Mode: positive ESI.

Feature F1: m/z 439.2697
79.0546; 45 C6H7+
81.0338; 71 C5H5O+
81.0702; 80 C6H9+
83.0858; 27 C6H11+
91.0544; 34 C7H7+
93.0701; 73 C7H9+
95.0492; 26 C6H7O+
95.0857; 65 C7H11+
97.1014; 32 C7H13+
105.0700; 42 C8H9+
107.0857; 60 C8H11+
109.0287; 34 C6H5O2+
109.1014; 63 C8H13+
119.0858; 38 C9H11+
121.1014; 46 C9H13+
125.0963; 31 C8H13O+
127.0391; 34 C6H7O3+
131.0857; 28 C10H11+
133.1015; 49 C10H13+
135.1170; 37 C10H15+
137.0965; 24 C9H13O+
145.1016; 29 C11H13+
147.1172; 33 C11H15+
151.1120; 23 C10H15O+
159.1171; 31 C12H15+
161.1327; 28 C12H17+
163.1121; 30 C11H15O+
277.2163; 100 C18H29O2+
Ion formula C24H39O7+; adduct and structure open. RT 9.6 min.

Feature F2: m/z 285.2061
71.0496; 6 C4H7O+
71.0859; 50 C5H11+
79.0546; 40 C6H7+
81.0339; 6 C5H5O+
81.0702; 21 C6H9+
83.0858; 7 C6H11+
91.0544; 32 C7H7+
93.0701; 12 C7H9+
95.0857; 23 C7H11+
99.0806; 56 C6H11O+
105.0701; 20 C8H9+
107.0857; 100 C8H11+
109.1014; 11 C8H13+
119.0858; 30 C9H11+
121.1014; 11 C9H13+
127.1119; 17 C8H15O+
133.1014; 35 C10H13+
135.0806; 10 C9H11O+
141.1276; 29 C9H17O+
147.1171; 12 C11H15+
151.1121; 18 C10H15O+
169.1226; 8 C10H17O2+
193.1226; 8
203.1799; 65 C15H23+ (CH6O4 lost)
221.1906; 13 C15H25O+ (CH2O2 + H2O lost)
249.1853; 22 C16H25O2+ (2 H2O lost)
267.1230; 34
267.1955; 14 C16H27O3+ (H2O lost)
Likely formula C16H28O4 ([M+H]+, ion C16H29O4+). RT 9.8 min.

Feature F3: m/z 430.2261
71.0859; 14 C5H11+
81.0701; 14 C6H9+
83.0856; 12 C6H11+
93.0700; 9 C7H9+
97.1013; 22 C7H13+
99.0805; 10 C6H11O+
107.0857; 11 C8H11+
113.0058; 8 C5H5OS+
125.0963; 17 C8H13O+
131.0163; 24 C5H7O2S+
132.0115; 9 C4H6NO2S+
140.0166; 9 C6H6NOS+
193.1227; 10 C12H17O2+
196.1157; 17 C11H18NS+
242.1211; 51 C12H20NO2S+
264.1958; 11 C16H26NO2+
266.1207; 17 C14H20NO2S+
282.2062; 32 C16H28NO3+
284.1309; 9 C14H22NO3S+
291.1947; 11 C18H27O3+
312.1261; 13 C15H22NO4S+
314.1414; 9 C15H24NO4S+
330.1371; 23 C15H24NO5S+
366.2102; 14 C20H32NO3S+ (CH2O2 + H2O lost)
384.2211; 14 C20H34NO4S+ (CH2O2 lost)
394.2054; 15 C21H32NO4S+ (2 H2O lost)
412.2156; 75 C21H34NO5S+ (H2O lost)
430.2266; 100 C21H36NO6S+ (precursor)
Likely formula C21H35NO6S ([M+H]+, ion C21H36NO6S+). RT 9.9 min.

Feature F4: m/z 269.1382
79.0546; 19 C6H7+
81.0701; 38 C6H9+
83.0858; 10 C6H11+
91.0543; 16 C7H7+
93.0700; 36 C7H9+
95.0856; 17 C7H11+
97.0649; 10 C6H9O+
101.0235; 57 C4H5O3+
107.0856; 20 C8H11+
109.1014; 12 C8H13+
121.1013; 17 C9H13+
127.0391; 78 C6H7O3+
131.0857; 12 C10H11+
133.1014; 13 C10H13+
135.1169; 12 C10H15+
139.0391; 21 C7H7O3+
149.1327; 19 C11H17+
151.1120; 17 C10H15O+
153.0549; 16 C8H9O3+
159.1170; 16 C12H15+
177.1279; 10 C12H17O+ (C2H4O4 lost)
205.1224; 25 C13H17O2+ (CH2O2 + H2O lost)
209.1173; 22 C12H17O3+ (C2H4O2 lost)
223.1160; 16
233.1174; 46 C14H17O3+ (2 H2O lost)
246.0503; 14
251.0188; 18
251.1273; 100 C14H19O4+ (H2O lost)
Ion formula C14H21O5+; adduct and structure open. RT 9.9 min.

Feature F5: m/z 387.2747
71.0859; 33 C5H11+
79.0544; 13 C6H7+
81.0701; 22 C6H9+
83.0858; 10 C6H11+
91.0544; 10 C7H7+
93.0700; 19 C7H9+
95.0857; 18 C7H11+
97.1013; 15 C7H13+
99.0806; 33 C6H11O+
107.0857; 18 C8H11+
109.1014; 14 C8H13+
114.0374; 11
119.0857; 10 C9H11+
121.1014; 12 C9H13+
125.0963; 10 C8H13O+
133.1012; 10 C10H13+
135.1170; 12 C10H15+
141.1275; 44 C9H17O+
145.1015; 10 C11H13+
151.1120; 13 C10H15O+
161.1327; 14 C12H17+
163.1121; 17 C11H15O+
169.1225; 17 C10H17O2+
179.1433; 10 C12H19O+
189.1123; 10 C9H17O4+
277.2162; 59 C18H29O2+
295.2266; 100 C18H31O3+ (C3H8O3 lost)
369.2644; 9 C21H37O5+ (H2O lost)
Likely formula C21H38O6 ([M+H]+, ion C21H39O6+). RT 9.9 min.

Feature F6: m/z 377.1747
76.0220; 4
79.0545; 5 C6H7+
80.0497; 5 C5H6N+
81.0701; 6 C6H9+
86.0060; 8 C3H4NS+
88.0217; 7 C3H6NS+
93.0699; 4 C7H9+
99.0139; 5
100.0217; 5 C4H6NS+
112.0217; 7 C5H6NS+
116.0165; 7 C4H6NOS+
119.0857; 5 C9H11+
166.1230; 5 C10H16NO+
181.0677; 5 C10H13OS+
184.1336; 10 C10H18NO2+
196.1160; 16 C11H18NS+
216.1599; 8 C11H22NO3+
224.1108; 83 C12H18NOS+
230.1213; 10 C11H20NO2S+
231.0113; 5
242.1213; 26 C12H20NO2S+
252.1056; 21 C13H18NO2S+
256.1369; 100 C13H22NO2S+
274.1473; 20 C13H24NO3S+
281.1334; 4 C14H21N2O2S+ (C2H8O4 lost)
299.1423; 14 C14H23N2O3S+ (C2H6O3 lost)
313.1570; 4
359.1642; 68 C16H27N2O5S+ (H2O lost)
Likely formula C16H28N2O6S ([M+H]+, ion C16H29N2O6S+). Class: Carboxylic acids and derivatives. RT 10.0 min.
Structure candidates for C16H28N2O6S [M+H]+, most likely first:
COC(=O)CCCCCCCC(O)C1NC(C(=O)NCC(=O)O)CS1 (in silico) (0.11)
other (0.89)

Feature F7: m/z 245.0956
73.0110; 2
76.0396; 4
84.0811; 2
86.0061; 2
86.9901; 12 C3H3OS+
88.0217; 6 C3H6NS+
100.0217; 5 C4H6NS+
116.0167; 100 C4H6NOS+
142.0688; 24 C7H12NS+
144.0117; 36 C5H6NO2S+
162.0222; 49 C5H8NO3S+ (C5H9N lost)
199.0906; 3
245.0958; 71 C10H17N2O3S+ (precursor)
Likely formula C10H16N2O3S ([M+H]+, ion C10H17N2O3S+). Class: Carboxylic acids and derivatives. RT 10.0 min.

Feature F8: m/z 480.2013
76.0219; 9 C2H6NS+
81.0702; 3
83.0857; 3
84.0446; 10 C4H6NO+
86.9901; 5 C3H3OS+
88.0395; 8 C3H6NO2+
109.1014; 52 C8H13+
116.0166; 47 C4H6NOS+
127.1119; 25 C8H15O+
129.0661; 3
130.0502; 3
142.0323; 4
144.0116; 29 C5H6NO2S+
155.0109; 3
162.0222; 100 C5H8NO3S+
185.0996; 5 C10H17OS+
231.1053; 16 C11H19O3S+
248.1317; 16 C11H22NO3S+
287.1421; 3
288.1261; 3
334.1322; 23 C14H24NO6S+
351.1592; 17 C14H27N2O6S+
382.1291; 3
405.1699; 7 C17H29N2O7S+ (C2H5NO2 lost)
447.3479; 5
448.3509; 2
480.1988; 3 C19H34N3O9S+ (precursor)
Likely formula C19H33N3O9S ([M+H]+, ion C19H34N3O9S+). Class: Carboxylic acids and derivatives. RT 10.1 min.
Structure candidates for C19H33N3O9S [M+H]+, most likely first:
CCCCCCC(SCC(NC(=O)CCC(N)C(=O)O)C(=O)NCC(=O)O)C(O)C(=O)O (in silico) (0.11)
NC(CCC(=O)NC(CSC(CCCCCCO)CC(=O)O)C(=O)NCC(=O)O)C(=O)O (in silico) (0.04)
other (0.85)

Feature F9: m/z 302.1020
79.0545; 4 C6H7+
103.0543; 27 C8H7+
107.0493; 11 C7H7O+
108.0445; 2
119.0732; 3
120.0445; 2
124.0394; 4
131.0493; 17 C9H7O+
134.0602; 7 C8H8NO+
136.0395; 4 C7H6NO2+
149.0600; 4
152.0345; 6 C7H6NO3+
153.0423; 5
154.0502; 2
160.0396; 7 C9H6NO2+
164.0345; 10 C8H6NO3+
166.0501; 2
178.0500; 3
212.1072; 3
238.0867; 7 C15H12NO2+ (CH2O2 + H2O lost)
256.0970; 100 C15H14NO3+ (CH2O2 lost)
302.1020; 9 C16H16NO5+ (precursor)
Likely formula C16H15NO5 ([M+H]+, ion C16H16NO5+). Class: Carboxylic acids and derivatives. RT 10.1 min.
Structure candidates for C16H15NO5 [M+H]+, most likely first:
O=C(O)c1ccc(O)c(NC(Cc2ccccc2)C(=O)O)c1 (0.14)
other (0.86)

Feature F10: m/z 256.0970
70.0656; 4 C4H8N+
79.0543; 3 C6H7+
86.0602; 7 C4H8NO+
91.0544; 6 C7H7+
97.1012; 4
106.0650; 3 C7H8N+
108.0446; 5 C6H6NO+
114.0552; 14 C5H8NO2+
118.0653; 5 C8H8N+
119.0731; 7 C8H9N+•
120.0446; 6 C7H6NO+
124.0395; 14 C6H6NO2+
132.0658; 6
134.0602; 14 C8H8NO+
150.0551; 5 C8H8NO2+
152.0345; 16 C7H6NO3+
160.0396; 15 C9H6NO2+ (C6H8O lost)
164.0345; 18 C8H6NO3+ (C7H8 lost)
178.0501; 6 C9H8NO3+ (C6H6 lost)
182.0961; 5 C13H12N+ (C2H2O3 lost)
210.0588; 9
210.0921; 5 C14H12NO+ (CH2O2 lost)
211.0996; 3 C14H13NO+•
212.1076; 5 C14H14NO+ (CO2 lost)
228.1028; 3 C14H14NO2+ (CO lost)
238.0536; 4
238.0865; 10 C15H12NO2+ (H2O lost)
256.0969; 100 C15H14NO3+ (precursor)
Ion formula C15H14NO3+; adduct and structure open. RT 10.1 min.

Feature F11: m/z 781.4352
81.0701; 3
107.0852; 2
184.0745; 3
194.1282; 3
203.0535; 3
209.1159; 3
245.0633; 12 C8H14NaO7+
287.0374; 4
289.0529; 63 C9H14NaO9+
329.2456; 7 C20H34NaO2+
497.3604; 72 C30H50NaO4+
498.3624; 2
499.3772; 6
515.3713; 100 C30H52NaO5+
516.3729; 3
517.3868; 8 C30H54NaO5+
695.4336; 2
719.4316; 6
737.4469; 12 C38H66NaO12+ (CO2 lost)
763.4255; 58 C39H64NaO13+ (H2O lost)
781.4355; 98 C39H66NaO14+ (precursor)
Likely formula C39H66O14 ([M+Na]+, ion C39H66NaO14+). Class: Prenol lipids. RT 10.2 min.

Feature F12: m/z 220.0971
72.0448; 4
79.0545; 11 C6H7+
84.0445; 4 C4H6NO+
91.0543; 12 C7H7+
103.0544; 15 C8H7+
105.0700; 81 C8H9+
107.0493; 16 C7H7O+
118.0652; 3
120.0809; 15 C8H10N+
129.0700; 17 C10H9+ (C2H5NO3 lost)
130.0653; 18 C9H8N+ (C3H6O3 lost)
131.0493; 8 C9H7O+ (C3H7NO2 lost)
144.0810; 6 C10H10N+ (C2H4O3 lost)
146.0965; 20 C10H12N+ (C2H2O3 lost)
156.0810; 23 C11H10N+ (CH2O2 + H2O lost)
157.0647; 3
174.0916; 100 C11H12NO+ (CH2O2 lost)
176.0707; 4
192.0657; 4
192.1019; 2
220.0973; 65 C12H14NO3+ (precursor)
Ion formula C12H14NO3+; adduct and structure open. Class: Carboxylic acids and derivatives. RT 10.3 min.

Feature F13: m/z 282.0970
91.0543; 2
98.0239; 3
103.0543; 7 C8H7+
120.0810; 100 C8H10N+
129.0700; 3
131.0493; 4
144.0811; 3
145.0651; 2
157.0652; 9 C11H9O+
166.0866; 4
172.0760; 13 C11H10NO+
173.0597; 2
182.0604; 9 C12H8NO+
190.0866; 17 C11H12NO2+ (C2H4O4 lost)
200.0709; 28 C12H10NO2+ (CH6O4 lost)
201.0551; 3
218.0817; 39 C12H12NO3+ (CH2O2 + H2O lost)
236.0922; 27 C12H14NO4+ (CH2O2 lost)
246.0766; 7 C13H12NO4+ (2 H2O lost)
264.0869; 4 C13H14NO5+ (H2O lost)
Likely formula C13H15NO6 ([M+H]+, ion C13H16NO6+). Class: Carboxylic acids and derivatives. RT 10.3 min.
Structure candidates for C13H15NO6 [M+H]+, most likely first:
O=C(O)CC(O)C(=O)NC(Cc1ccccc1)C(=O)O (in silico) (0.15)
O=C(CC(O)C(=O)O)NC(Cc1ccccc1)C(=O)O (in silico) (0.07)
other (0.78)

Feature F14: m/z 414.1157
116.0167; 3
151.0328; 4 C7H7N2S+
166.0685; 2
180.0843; 2
182.0994; 2
207.0955; 14 C11H15N2S+
209.0383; 3
210.0768; 2
219.0952; 3
221.0385; 2
224.0569; 15 C11H14NS2+
232.1031; 3
235.0538; 2
236.0612; 2
239.0680; 4
252.0512; 8 C12H14NOS2+
253.1007; 9 C12H17N2O2S+
265.0826; 6
278.1081; 2
305.0947; 6 C15H17N2O3S+
311.0880; 51 C14H19N2O2S2+
339.0840; 100 C15H19N2O3S2+ (C2H5NO2 lost)
342.0941; 4
414.1161; 60 C17H24N3O5S2+ (precursor)
Likely formula C17H23N3O5S2 ([M+H]+, ion C17H24N3O5S2+). Class: Carboxylic acids and derivatives. RT 10.3 min.

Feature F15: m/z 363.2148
81.0699; 2 C6H9+
83.0856; 1
84.0812; 1
95.0856; 1 C7H11+
107.0854; 1 C8H11+
109.0652; 1
109.1012; 1 C8H13+
121.1013; 1 C9H13+
123.0805; 1
133.1014; 1 C10H13+
152.0569; 10
173.1174; 1 C9H17O3+
195.0995; 14 C9H16NaO3+
209.1152; 16 C10H18NaO3+
289.1794; 1
345.2033; 1
363.2151; 100 C19H32NaO5+ (precursor)
Likely formula C19H32O5 ([M+Na]+, ion C19H32NaO5+). RT 10.5 min.

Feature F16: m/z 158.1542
70.0655; 2
76.9333; 2
84.0447; 11
86.0966; 3 C5H12N+ (C4H8O lost)
94.9438; 1
98.0602; 2
102.0915; 51 C5H12NO+ (C4H8 lost)
112.0758; 7
112.1122; 6 C7H14N+ (C2H6O lost)
116.0707; 2
116.1070; 1
117.9597; 3
134.9720; 1
135.9705; 2
140.0705; 2
158.1543; 100 C9H20NO+ (precursor)
Likely formula C9H19NO ([M+H]+, ion C9H20NO+). RT 10.7 min.

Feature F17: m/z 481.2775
81.0698; 3
88.0394; 5
95.0854; 2
155.0107; 2
162.0220; 2
201.0374; 10 C6H10NaO6+
203.0529; 100 C6H12NaO6+
293.0960; 2
301.2133; 7 C18H30NaO2+
481.2797; 34 C24H42NaO8+ (precursor)
Likely formula C24H42O8 ([M+Na]+, ion C24H42NaO8+). RT 10.7 min.

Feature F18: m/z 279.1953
71.0859; 10 C5H11+
79.0545; 12 C6H7+
81.0337; 12 C5H5O+
81.0701; 31 C6H9+
91.0543; 8 C7H7+
93.0700; 15 C7H9+
95.0493; 56 C6H7O+
95.0856; 25 C7H11+
97.0649; 6 C6H9O+
99.0806; 9 C6H11O+
105.0699; 9 C8H9+
107.0857; 10 C8H11+
109.1013; 10 C8H13+
119.0857; 8 C9H11+
121.1013; 7 C9H13+
123.0805; 12 C8H11O+
133.1013; 6 C10H13+
135.0805; 11 C9H11O+
135.1171; 7 C10H15+
141.0914; 7
145.1013; 11 C11H13+
147.0807; 6 C10H11O+
151.1120; 100 C10H15O+
163.1120; 28 C11H15O+
219.0574; 9
223.1335; 18 C13H19O3+ (C4H8 lost)
261.1852; 18 C17H25O2+ (H2O lost)
279.1953; 75 C17H27O3+ (precursor)
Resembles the [M+H-H2O]+ spectrum of FA 18:3;O2 (m/z 293.2111); the precursor differs by -CH2. That gives C17H27O3+. The formula is firmer than the structure. RT 10.8 min.

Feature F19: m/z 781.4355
245.0639; 2
289.0527; 12 C9H14NaO9+
497.3613; 3
515.3715; 100 C30H52NaO5+
516.3772; 3
517.3871; 5 C30H54NaO5+
533.3837; 3
677.4236; 2
719.4376; 5 C38H64NaO11+ (CH2O3 lost)
737.4469; 9 C38H66NaO12+ (CO2 lost)
763.4254; 13 C39H64NaO13+ (H2O lost)
781.4358; 59 C39H66NaO14+ (precursor)
Likely formula C39H66O14 ([M+Na]+, ion C39H66NaO14+). Class: Prenol lipids. RT 11.0 min.

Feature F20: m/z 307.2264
71.0859; 22 C5H11+
79.0545; 12 C6H7+
81.0338; 13 C5H5O+
81.0701; 22 C6H9+
91.0543; 15 C7H7+
93.0700; 16 C7H9+
95.0493; 57 C6H7O+
95.0856; 26 C7H11+
99.0806; 20 C6H11O+
105.0701; 12 C8H9+
107.0856; 9 C8H11+
109.0650; 10 C7H9O+
109.1014; 11 C8H13+
117.0701; 6 C9H9+
119.0857; 13 C9H11+
131.0858; 9 C10H11+
133.1014; 10 C10H13+
137.0963; 12 C9H13O+
145.1013; 9 C11H13+
151.1120; 100 C10H15O+
159.1171; 12 C12H15+
161.0965; 8 C11H13O+
163.1122; 6 C11H15O+
165.1277; 26 C11H17O+
177.1277; 20 C12H17O+
257.1903; 8
275.2005; 28 C18H27O2+ (CH4O lost)
307.2263; 64 C19H31O3+ (precursor)
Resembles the [M+H-H2O]+ spectrum of FA 18:3;O2 (m/z 293.2111); the precursor differs by +CH2. That gives C19H31O3+. The scaffold is a hypothesis. RT 11.1 min.

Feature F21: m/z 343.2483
71.0858; 27 C5H11+
79.0545; 15 C6H7+
81.0703; 25 C6H9+
83.0494; 7 C5H7O+
91.0545; 13 C7H7+
93.0700; 25 C7H9+
95.0492; 10 C6H7O+
95.0857; 28 C7H11+
97.0648; 13 C6H9O+
97.1017; 10 C7H13+
99.0807; 19 C6H11O+
107.0857; 12 C8H11+
109.1014; 99 C8H13+
119.0858; 16 C9H11+
121.1014; 13 C9H13+
132.0447; 18
137.0966; 13 C9H13O+
139.1119; 34 C9H15O+
151.1119; 23 C10H15O+
155.1072; 32 C9H15O2+
157.1229; 26 C9H17O2+
161.0965; 11 C11H13O+
173.1175; 100 C9H17O3+
177.1277; 12 C12H17O+
187.1330; 23 C10H19O3+
275.2010; 16 C18H27O2+ (CH8O3 lost)
293.2114; 57 C18H29O3+ (CH6O2 lost)
307.2258; 14
Likely formula C19H34O5 ([M+H]+, ion C19H35O5+). RT 11.1 min.

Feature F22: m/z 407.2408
109.1012; 1
145.0283; 1
177.0543; 2 C10H9O3+
199.0358; 2
269.1360; 10 C12H22NaO5+
333.2032; 1 C18H30NaO4+ (C3H6O2 lost)
389.2306; 36 C21H34NaO5+ (H2O lost)
407.2411; 100 C21H36NaO6+ (precursor)
Likely formula C21H36O6 ([M+Na]+, ion C21H36NaO6+). RT 11.6 min.

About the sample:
Sample origin: Solanum lycopersicum
Instrument: Q Exactive
Preparation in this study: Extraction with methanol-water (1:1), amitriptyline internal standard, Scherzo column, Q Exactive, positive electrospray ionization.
Material: Seed
Extract: methanol-water (1:1)
Method: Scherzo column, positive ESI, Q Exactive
Study: Tomato Endophyte Positive Mode
Tags: Tomato, Endophyte
